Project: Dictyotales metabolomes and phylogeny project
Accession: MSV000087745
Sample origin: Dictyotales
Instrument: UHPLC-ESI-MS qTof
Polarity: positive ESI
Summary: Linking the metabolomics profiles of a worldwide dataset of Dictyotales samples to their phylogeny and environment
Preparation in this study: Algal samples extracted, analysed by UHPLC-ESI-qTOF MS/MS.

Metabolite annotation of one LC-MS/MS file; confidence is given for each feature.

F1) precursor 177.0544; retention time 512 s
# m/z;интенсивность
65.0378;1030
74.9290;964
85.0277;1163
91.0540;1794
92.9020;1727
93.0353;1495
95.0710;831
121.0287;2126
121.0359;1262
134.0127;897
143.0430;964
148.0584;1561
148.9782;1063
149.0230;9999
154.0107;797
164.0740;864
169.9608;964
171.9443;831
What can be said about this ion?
Fragment formulas: 149.0230 C8H5O3+, 121.0287 C7H5O2+. Composition C10H9O3+; not identified further.
Chance of each structure for C10H10O4 [M+H-H2O]+: Dimethyl phthalate, COC(=O)c1ccccc1C(=O)OC, p=7% | Monoethyl phthalate, CCOC(=O)c1ccccc1C(=O)O, p=4% | not listed, p=89%

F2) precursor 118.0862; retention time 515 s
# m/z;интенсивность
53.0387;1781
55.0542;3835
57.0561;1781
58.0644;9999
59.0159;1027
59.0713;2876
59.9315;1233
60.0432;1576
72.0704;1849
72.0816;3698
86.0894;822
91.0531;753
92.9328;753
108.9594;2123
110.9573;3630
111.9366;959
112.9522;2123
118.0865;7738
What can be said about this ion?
Assigned ions: 58.0644 C3H8N+, 55.0542 C4H7+. Composition C5H12NO2+; not identified further.

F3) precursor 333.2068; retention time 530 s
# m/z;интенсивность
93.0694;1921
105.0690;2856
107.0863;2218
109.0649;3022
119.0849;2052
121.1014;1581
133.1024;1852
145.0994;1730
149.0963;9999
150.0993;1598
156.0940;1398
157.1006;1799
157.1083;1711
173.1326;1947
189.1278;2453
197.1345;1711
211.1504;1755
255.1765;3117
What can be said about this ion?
Composition C20H29O4+; not identified further.

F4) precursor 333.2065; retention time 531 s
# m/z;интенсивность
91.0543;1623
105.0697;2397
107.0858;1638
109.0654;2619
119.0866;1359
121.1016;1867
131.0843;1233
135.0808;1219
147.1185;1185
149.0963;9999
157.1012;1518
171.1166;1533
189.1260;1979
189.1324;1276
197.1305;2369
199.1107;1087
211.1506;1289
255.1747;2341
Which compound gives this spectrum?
Composition C20H29O4+; not identified further.

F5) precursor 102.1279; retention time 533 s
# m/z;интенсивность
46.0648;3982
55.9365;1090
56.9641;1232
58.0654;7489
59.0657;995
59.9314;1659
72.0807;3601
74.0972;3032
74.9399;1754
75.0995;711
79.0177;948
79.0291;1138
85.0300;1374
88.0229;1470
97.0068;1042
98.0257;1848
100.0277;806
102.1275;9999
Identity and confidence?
Ion C6H16N+, likely [M+H]+ of C6H15N; structure open.
Chance of each structure for C6H15N [M+H]+: Triethylamine, CCN(CC)CC, p=51% | not listed, p=49%
